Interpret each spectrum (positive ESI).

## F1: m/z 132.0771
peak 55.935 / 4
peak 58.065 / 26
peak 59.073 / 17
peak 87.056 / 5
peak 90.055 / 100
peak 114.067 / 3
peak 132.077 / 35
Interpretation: Tentative: Creatine (C4H9N3O2, [M+H]+), CN(CC(=O)O)C(=N)N, or a close isomer. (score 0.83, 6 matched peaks). RT 98 s.
Peak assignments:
  m/z 87.056 C3H7N2O+ (loss of CH3NO)
  m/z 90.055 C3H8NO2+ (loss of CH2N2)
  m/z 114.067 C4H8N3O+ (loss of H2O)
  m/z 132.077 precursor

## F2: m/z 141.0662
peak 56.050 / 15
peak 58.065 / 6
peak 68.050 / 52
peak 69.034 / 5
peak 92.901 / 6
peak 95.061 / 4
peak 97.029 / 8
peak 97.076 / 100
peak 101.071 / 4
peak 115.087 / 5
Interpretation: C6H9N2O2+; most likely C6H8N2O2 as [M+H]+. No structure assigned. RT 103 s.
Peak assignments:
  m/z 56.050 C3H6N+ (loss of C3H3NO2)
  m/z 58.065 C3H8N+ (loss of C3HNO2)
  m/z 68.050 C4H6N+ (loss of C2H3NO2)
  m/z 69.034 C4H5O+ (loss of C2H4N2O)
  m/z 95.061 C5H7N2+ (loss of CH2O2)
  m/z 97.029 C5H5O2+ (loss of CH4N2)
  m/z 97.076 C5H9N2+ (loss of CO2)

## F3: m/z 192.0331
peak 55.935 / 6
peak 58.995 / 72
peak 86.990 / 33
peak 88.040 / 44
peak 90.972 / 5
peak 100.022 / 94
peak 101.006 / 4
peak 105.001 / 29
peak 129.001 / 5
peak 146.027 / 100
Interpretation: Level 3: related to the [M+H]+ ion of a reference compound, O=C(O)CC(NCCS)C(=O)O, with -H2 (-2.0157 Da). So [M+H]+ of C6H9NO4S. Suggests two fewer hydrogens (one more ring or double bond). The formula is firmer than the structure. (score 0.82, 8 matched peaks). RT 116 s.
Peak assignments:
  m/z 58.995 C2H3S+ (loss of C4H7NO4)
  m/z 86.990 C3H3OS+ (loss of C3H7NO3)
  m/z 88.040 C3H6NO2+ (loss of C3H4O2S)
  m/z 100.022 C4H6NS+ (loss of C2H4O4)
  m/z 105.001 C3H5O2S+ (loss of C3H5NO2)
  m/z 129.001 C5H5O2S+ (loss of CH5NO2)
  m/z 146.027 C5H8NO2S+ (loss of CH2O2)

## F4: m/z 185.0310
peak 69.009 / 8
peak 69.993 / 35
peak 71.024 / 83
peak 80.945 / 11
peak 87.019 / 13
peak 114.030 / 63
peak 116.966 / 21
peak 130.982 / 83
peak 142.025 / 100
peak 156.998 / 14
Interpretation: C5H5N4O4+; most likely C5H4N4O4 as [M+H]+. No structure assigned. RT 145 s.
Peak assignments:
  m/z 69.009 C2HN2O+ (loss of C3H4N2O3)
  m/z 69.993 C2NO2+ (loss of C3H5N3O2)
  m/z 71.024 C2H3N2O+ (loss of C3H2N2O3)
  m/z 87.019 C2H3N2O2+ (loss of C3H2N2O2)
  m/z 114.030 C3H4N3O2+ (loss of C2HNO2)
  m/z 142.025 C4H4N3O3+ (loss of HNCO)
Structure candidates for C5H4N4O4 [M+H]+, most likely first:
  5-Hydroxyisourate, O=C1N=C(O)C2(O)NC(O)=NC2=N1, p=0.50
  1,3,6,8-Tetraazaspiro[4.4]nonane-2,4,7,9-tetrone, O=C1NC(=O)C2(N1)NC(=O)NC2=O, p=0.15
  4-hydroxy-3,9-dihydropurine-2,6,8-trione, O=C1N=C2C(=O)NC(=O)NC2(O)N1, p=0.05
  7-hydroxy-3,9-dihydropurine-2,6,8-trione, O=c1[nH]c(=O)c2c([nH]1)[nH]c(=O)n2O, p=0.03
  something else, p=0.27

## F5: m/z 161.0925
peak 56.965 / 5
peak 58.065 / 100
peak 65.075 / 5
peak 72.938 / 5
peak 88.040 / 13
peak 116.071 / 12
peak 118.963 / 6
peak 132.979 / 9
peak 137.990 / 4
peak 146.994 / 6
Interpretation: C6H13N2O3+; most likely C6H12N2O3 as [M+H]+. No structure assigned. Class: Carboxylic acids and derivatives. RT 192 s.
Peak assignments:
  m/z 58.065 C3H8N+ (loss of C3H5NO3)
  m/z 88.040 C3H6NO2+ (loss of C3H7NO)
  m/z 116.071 C5H10NO2+ (loss of CH3NO)

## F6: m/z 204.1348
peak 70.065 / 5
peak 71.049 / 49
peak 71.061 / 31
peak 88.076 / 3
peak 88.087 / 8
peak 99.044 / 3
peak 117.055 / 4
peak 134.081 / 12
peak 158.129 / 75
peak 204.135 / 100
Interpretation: C8H18N3O3+; most likely C8H17N3O3 as [M+H]+. No structure assigned. Class: Carboxylic acids and derivatives. RT 193 s.
Peak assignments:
  m/z 70.065 C4H8N+ (loss of C4H10N2O3)
  m/z 71.049 C4H7O+ (loss of C4H11N3O2)
  m/z 71.061 C3H7N2+ (loss of C5H11NO3)
  m/z 88.087 C3H10N3+ (loss of C5H8O3)
  m/z 99.044 C5H7O2+ (loss of C3H11N3O)
  m/z 117.055 C5H9O3+ (loss of C3H9N3)
  m/z 134.081 C5H12NO3+ (loss of C3H6N2)
  m/z 158.129 C7H16N3O+ (loss of CH2O2)
  m/z 204.135 precursor

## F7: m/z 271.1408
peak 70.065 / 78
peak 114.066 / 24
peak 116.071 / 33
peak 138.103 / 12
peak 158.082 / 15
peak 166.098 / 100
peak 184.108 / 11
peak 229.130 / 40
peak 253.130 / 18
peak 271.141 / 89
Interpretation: C11H19N4O4+; most likely C11H18N4O4 as [M+H]+. No structure assigned. RT 224 s.
Peak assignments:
  m/z 70.065 C4H8N+
  m/z 114.066 C4H8N3O+ (loss of C7H11NO3)
  m/z 116.071 C5H10NO2+ (loss of C6H9N3O2)
  m/z 138.103 C7H12N3+ (loss of C4H7NO4)
  m/z 158.082 C7H12NO3+ (loss of C4H7N3O)
  m/z 166.098 C8H12N3O+ (loss of C3H7NO3)
  m/z 184.108 C8H14N3O2+ (loss of C3H5NO2)
  m/z 229.130 C9H17N4O3+ (loss of C2H2O)
  m/z 253.130 C11H17N4O3+ (loss of H2O)
  m/z 271.141 precursor
Structure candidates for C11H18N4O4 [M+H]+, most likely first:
  CC(=O)NC(CCCN=C1NC(=O)C(C)N1)C(=O)O (in silico), p=0.20
  something else, p=0.80

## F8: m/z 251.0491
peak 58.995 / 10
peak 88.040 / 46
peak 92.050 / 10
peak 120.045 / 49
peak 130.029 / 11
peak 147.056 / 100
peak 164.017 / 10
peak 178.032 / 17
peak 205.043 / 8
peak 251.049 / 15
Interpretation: C11H11N2O3S+; most likely C11H10N2O3S as [M+H]+. No structure assigned. RT 738 s.
Peak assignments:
  m/z 58.995 C2H3S+ (loss of C9H8N2O3)
  m/z 88.040 C3H6NO2+ (loss of C8H5NOS)
  m/z 92.050 C6H6N+ (loss of C5H5NO3S)
  m/z 120.045 C7H6NO+ (loss of C4H5NO2S)
  m/z 147.056 C8H7N2O+ (loss of C3H4O2S)
  m/z 164.017 C8H6NOS+ (loss of C3H5NO2)
  m/z 178.032 C9H8NOS+ (loss of C2H3NO2)
  m/z 205.043 C10H9N2OS+ (loss of CH2O2)
  m/z 251.049 precursor
Structure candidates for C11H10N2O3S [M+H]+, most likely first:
  O=C(O)C1CSC2(N1)C(=O)Nc1ccccc12, p=0.26
  O=C(O)C1CSC2Nc3ccccc3C(=O)N21 (in silico), p=0.09
  something else, p=0.65

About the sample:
Source: Mus musculus
Instrument: Orbitrap ID-X
Preparation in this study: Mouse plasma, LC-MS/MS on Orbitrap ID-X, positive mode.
Method: positive mode, Orbitrap ID-X
Material: plasma
Treatment: Daboia russelii venom
Time: 1 h
Dataset: Snake Metabolomics bothrops Daboia
Accession: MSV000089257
